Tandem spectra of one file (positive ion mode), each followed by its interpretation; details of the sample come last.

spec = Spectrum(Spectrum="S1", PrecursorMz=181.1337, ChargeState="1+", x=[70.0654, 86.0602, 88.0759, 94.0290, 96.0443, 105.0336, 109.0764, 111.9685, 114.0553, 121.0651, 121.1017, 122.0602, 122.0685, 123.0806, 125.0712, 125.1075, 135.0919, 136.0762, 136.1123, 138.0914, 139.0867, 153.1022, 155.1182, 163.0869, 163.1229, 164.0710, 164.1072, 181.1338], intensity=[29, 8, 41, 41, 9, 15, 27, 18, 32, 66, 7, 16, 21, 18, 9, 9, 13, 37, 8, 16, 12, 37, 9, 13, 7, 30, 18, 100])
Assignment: Ion formula C10H17N2O+; adduct and structure open. Estimated probability 0.98. Retention 109 s.

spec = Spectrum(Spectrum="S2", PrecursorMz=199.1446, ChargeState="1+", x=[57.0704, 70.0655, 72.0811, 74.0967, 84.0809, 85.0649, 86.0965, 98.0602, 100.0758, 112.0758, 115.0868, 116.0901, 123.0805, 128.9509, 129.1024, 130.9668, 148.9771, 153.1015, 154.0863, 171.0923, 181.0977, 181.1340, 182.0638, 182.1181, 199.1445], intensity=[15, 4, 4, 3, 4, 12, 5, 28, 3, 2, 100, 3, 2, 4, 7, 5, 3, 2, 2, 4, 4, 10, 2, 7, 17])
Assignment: Ion formula C10H19N2O2+; adduct and structure open. Estimated probability 0.98. Retention 109 s.

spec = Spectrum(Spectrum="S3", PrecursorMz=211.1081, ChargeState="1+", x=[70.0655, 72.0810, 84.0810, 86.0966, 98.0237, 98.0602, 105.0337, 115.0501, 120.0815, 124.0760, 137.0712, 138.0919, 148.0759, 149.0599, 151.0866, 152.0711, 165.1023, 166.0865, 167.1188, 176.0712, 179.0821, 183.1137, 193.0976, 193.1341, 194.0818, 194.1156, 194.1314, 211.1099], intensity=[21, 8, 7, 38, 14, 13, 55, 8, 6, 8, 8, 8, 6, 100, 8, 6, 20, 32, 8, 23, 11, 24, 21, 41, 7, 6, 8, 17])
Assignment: Peaks explained: 149.0599 C9H9O2+, 105.0337 C7H5O+, 86.0966 C5H12N+. Ion formula C10H15N2O3+; adduct and structure open. Estimated probability 0.99. Retention 110 s.

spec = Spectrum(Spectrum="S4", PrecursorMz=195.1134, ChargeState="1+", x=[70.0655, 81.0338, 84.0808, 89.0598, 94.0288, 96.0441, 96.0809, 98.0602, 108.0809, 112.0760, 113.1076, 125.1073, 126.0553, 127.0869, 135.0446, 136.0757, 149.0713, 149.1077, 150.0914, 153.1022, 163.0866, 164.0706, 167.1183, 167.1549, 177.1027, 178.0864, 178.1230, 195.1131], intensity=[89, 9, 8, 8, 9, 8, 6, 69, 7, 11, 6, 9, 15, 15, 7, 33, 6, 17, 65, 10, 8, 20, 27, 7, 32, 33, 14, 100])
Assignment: Assigned ions: 178.0864 C10H12NO2+, 150.0914 C9H12NO+, 98.0602 C5H8NO+, 70.0655 C4H8N+. Ion formula C10H15N2O2+; adduct and structure open. Estimated probability 1.00. Retention 110 s.

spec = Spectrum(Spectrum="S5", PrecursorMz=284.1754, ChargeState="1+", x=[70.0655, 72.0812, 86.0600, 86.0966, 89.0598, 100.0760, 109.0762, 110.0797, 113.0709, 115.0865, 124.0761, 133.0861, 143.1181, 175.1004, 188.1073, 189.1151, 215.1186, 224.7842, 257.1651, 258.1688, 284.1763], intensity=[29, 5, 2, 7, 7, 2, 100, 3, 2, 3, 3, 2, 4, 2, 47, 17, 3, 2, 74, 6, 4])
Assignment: Fragments: 257.1651 C16H21N2O+, 109.0762 C6H9N2+. Ion formula C17H22N3O+; adduct and structure open. Estimated probability 0.96. Retention 112 s.

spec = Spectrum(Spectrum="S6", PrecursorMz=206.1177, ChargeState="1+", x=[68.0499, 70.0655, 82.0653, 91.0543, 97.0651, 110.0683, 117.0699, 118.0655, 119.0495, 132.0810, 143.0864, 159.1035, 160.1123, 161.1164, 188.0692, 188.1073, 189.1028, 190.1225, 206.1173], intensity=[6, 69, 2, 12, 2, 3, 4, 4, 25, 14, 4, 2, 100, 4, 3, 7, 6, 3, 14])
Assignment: Assigned ions: 160.1123 C11H14N+, 70.0655 C4H8N+. Ion C12H16NO2+, likely [M+H]+ of C12H15NO2; structure open. Estimated probability 0.98. Retention 112 s.
Chance of each structure for C12H15NO2 [M+H]+: (3-methylphenyl) pyrrolidine-2-carboxylate, Cc1cccc(OC(=O)C2CCCN2)c1: 5%; O=C(C1CCCN1)C(O)c1ccccc1 (in silico): 5%; not listed: 90%

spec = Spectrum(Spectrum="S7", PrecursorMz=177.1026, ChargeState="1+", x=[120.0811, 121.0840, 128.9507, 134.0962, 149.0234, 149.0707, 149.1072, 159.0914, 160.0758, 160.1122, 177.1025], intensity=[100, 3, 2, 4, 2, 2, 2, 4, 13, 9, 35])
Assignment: Ion formula C10H13N2O+; adduct and structure open. Estimated probability 0.99. Retention 112 s.

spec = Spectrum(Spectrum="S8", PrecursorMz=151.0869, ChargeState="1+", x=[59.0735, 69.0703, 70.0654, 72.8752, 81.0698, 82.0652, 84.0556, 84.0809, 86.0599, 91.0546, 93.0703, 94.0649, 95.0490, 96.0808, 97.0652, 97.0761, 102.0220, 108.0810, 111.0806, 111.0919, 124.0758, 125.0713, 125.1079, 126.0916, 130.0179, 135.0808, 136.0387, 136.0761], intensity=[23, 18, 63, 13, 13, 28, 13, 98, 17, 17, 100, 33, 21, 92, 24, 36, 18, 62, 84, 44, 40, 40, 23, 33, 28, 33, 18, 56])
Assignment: Assigned ions: 93.0703 C7H9+, 84.0809 C5H10N+. Ion formula C8H11N2O+; adduct and structure open. Estimated probability 0.98. Retention 112 s.

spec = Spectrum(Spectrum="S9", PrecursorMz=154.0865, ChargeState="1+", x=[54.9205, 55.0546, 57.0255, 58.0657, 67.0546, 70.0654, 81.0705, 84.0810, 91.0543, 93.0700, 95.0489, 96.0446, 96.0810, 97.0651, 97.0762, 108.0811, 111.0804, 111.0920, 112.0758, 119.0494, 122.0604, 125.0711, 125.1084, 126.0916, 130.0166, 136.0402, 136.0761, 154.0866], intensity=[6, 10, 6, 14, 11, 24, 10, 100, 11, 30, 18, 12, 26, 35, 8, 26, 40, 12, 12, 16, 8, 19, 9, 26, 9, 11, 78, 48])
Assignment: Assigned ions: 136.0761 C8H10NO+, 111.0804 C7H11O+, 97.0651 C6H9O+, 84.0810 C5H10N+. Ion formula C8H12NO2+; adduct and structure open. Estimated probability 1.00. Retention 113 s.

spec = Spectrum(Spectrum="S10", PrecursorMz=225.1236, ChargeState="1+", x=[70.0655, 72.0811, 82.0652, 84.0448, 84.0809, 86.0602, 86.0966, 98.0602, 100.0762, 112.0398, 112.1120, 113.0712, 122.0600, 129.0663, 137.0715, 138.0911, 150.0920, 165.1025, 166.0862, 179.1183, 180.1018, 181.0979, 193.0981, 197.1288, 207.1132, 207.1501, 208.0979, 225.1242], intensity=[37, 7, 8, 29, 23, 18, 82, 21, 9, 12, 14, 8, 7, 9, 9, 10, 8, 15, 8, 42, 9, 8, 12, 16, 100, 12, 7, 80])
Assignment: Ion formula C11H17N2O3+; adduct and structure open. Estimated probability 0.99. Retention 113 s.

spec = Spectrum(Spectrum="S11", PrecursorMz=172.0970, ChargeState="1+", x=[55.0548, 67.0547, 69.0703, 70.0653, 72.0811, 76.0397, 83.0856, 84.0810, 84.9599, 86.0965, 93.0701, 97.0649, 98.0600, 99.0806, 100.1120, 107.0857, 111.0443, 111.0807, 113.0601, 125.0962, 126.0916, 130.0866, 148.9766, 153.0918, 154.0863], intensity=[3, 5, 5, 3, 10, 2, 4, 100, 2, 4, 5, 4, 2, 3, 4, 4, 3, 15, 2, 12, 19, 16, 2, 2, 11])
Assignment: Fragments: 154.0863 C8H12NO2+, 130.0866 C6H12NO2+, 126.0916 C7H12NO+, 111.0807 C7H11O+, 84.0810 C5H10N+, 72.0811 C4H10N+. Ion C8H14NO3+, likely [M+H]+ of C8H13NO3; structure open. Likely class: Carboxylic acids and derivatives. Estimated probability 0.98. Retention 113 s.

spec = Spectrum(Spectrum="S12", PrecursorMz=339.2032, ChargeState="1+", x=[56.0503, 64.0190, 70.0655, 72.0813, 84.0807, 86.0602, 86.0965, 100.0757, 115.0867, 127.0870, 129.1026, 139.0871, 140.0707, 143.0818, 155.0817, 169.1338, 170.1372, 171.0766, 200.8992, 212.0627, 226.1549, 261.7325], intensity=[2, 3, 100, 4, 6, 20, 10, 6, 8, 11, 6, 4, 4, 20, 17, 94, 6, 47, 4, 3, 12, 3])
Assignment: Fragment formulas: 171.0766 C7H11N2O3+, 169.1338 C9H17N2O+, 143.0818 C6H11N2O2+, 70.0655 C4H8N+. Ion C16H27N4O4+, likely [M+H]+ of C16H26N4O4; structure open. Likely class: Carboxylic acids and derivatives. Estimated probability 0.99. Retention 114 s.

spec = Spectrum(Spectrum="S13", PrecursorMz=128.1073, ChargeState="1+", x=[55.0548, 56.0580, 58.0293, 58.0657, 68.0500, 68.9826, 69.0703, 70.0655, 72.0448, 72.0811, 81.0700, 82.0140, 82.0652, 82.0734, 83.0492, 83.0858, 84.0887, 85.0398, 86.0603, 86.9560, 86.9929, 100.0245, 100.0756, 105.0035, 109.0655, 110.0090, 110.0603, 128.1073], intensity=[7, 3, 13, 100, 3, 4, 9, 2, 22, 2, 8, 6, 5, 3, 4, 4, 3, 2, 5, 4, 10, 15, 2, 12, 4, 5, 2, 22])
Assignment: Ion formula C7H14NO+; adduct and structure open. Estimated probability 0.96. Retention 116 s.

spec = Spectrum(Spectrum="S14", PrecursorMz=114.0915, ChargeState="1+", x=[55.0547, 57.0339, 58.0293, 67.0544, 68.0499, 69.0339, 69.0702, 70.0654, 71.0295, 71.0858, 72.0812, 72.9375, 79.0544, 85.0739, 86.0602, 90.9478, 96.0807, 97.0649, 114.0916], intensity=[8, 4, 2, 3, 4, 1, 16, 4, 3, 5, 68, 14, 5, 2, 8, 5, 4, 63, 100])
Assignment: Main product ions: 97.0649 C6H9O+, 72.0812 C4H10N+, 69.0702 C5H9+, 55.0547 C4H7+. Ion formula C6H12NO+; adduct and structure open. Estimated probability 1.00. Retention 117 s.

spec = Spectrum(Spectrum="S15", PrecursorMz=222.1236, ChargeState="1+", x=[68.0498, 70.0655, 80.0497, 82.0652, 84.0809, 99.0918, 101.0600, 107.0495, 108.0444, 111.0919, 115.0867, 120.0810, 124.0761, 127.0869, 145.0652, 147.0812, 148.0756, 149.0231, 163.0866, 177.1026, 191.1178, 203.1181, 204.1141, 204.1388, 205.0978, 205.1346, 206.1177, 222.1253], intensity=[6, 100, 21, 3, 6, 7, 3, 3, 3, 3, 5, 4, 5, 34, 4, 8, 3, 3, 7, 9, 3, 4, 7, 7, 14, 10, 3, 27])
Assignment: Ion C11H16N3O2+, likely [M+H]+ of C11H15N3O2; structure open. Likely class: Carboxylic acids and derivatives. Estimated probability 0.85. Retention 118 s.

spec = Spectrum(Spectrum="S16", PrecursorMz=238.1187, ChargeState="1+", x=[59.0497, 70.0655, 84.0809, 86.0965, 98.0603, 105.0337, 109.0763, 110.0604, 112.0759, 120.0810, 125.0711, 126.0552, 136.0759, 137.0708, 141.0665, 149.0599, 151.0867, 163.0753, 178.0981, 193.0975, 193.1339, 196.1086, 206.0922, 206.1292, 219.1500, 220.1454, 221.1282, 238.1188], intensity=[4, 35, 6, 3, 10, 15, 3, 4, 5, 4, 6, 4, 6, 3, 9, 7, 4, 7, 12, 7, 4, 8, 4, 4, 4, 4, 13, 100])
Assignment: Assigned ions: 105.0337 C7H5O+, 70.0655 C4H8N+. Ion formula C11H16N3O3+; adduct and structure open. Estimated probability 0.97. Retention 119 s.

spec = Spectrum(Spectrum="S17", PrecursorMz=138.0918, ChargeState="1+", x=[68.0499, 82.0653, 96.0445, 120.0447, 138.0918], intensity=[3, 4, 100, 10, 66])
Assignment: Ion formula C8H12NO+; adduct and structure open. Estimated probability 1.00. Retention 120 s.

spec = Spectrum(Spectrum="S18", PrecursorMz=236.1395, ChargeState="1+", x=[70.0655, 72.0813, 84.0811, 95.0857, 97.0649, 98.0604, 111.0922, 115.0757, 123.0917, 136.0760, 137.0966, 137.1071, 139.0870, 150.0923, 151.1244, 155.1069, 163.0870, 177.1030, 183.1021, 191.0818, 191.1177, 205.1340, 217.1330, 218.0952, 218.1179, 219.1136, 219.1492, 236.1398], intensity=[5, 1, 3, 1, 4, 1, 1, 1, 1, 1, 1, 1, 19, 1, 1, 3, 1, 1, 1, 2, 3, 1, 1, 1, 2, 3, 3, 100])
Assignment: Ion formula C12H18N3O2+; adduct and structure open. Estimated probability 0.98. Retention 120 s.

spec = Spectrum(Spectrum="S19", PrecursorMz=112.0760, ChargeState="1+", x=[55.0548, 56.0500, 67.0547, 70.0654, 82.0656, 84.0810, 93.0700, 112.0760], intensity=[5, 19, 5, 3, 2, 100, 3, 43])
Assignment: Assigned ions: 84.0810 C5H10N+, 67.0547 C5H7+, 56.0500 C3H6N+, 55.0548 C4H7+. Ion formula C6H10NO+; adduct and structure open. Estimated probability 1.00. Retention 121 s.
Chance of each structure for C6H11NO2 [M+H-H2O]+: Pipecolic acid, O=C(O)C1CCCCN1: 15%; Nipecotic acid, O=C(O)C1CCCNC1: 7%; 2-(butylideneamino)acetic acid, CCCC=NCC(=O)O: 4%; not listed: 74%

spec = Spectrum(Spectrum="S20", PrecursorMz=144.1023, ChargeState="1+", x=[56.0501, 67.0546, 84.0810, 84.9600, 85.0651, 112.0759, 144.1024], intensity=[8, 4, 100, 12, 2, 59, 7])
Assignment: Ion formula C7H14NO2+; adduct and structure open. Estimated probability 0.99. Retention 121 s.

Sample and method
Species: Homo sapiens
MS platform: Q Exactive
Preparation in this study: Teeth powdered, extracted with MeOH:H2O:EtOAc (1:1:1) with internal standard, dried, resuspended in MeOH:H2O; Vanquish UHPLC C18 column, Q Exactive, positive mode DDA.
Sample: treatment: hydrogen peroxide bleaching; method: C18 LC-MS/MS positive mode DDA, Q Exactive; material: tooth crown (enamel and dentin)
Study: phase 3 300 human teeth samples
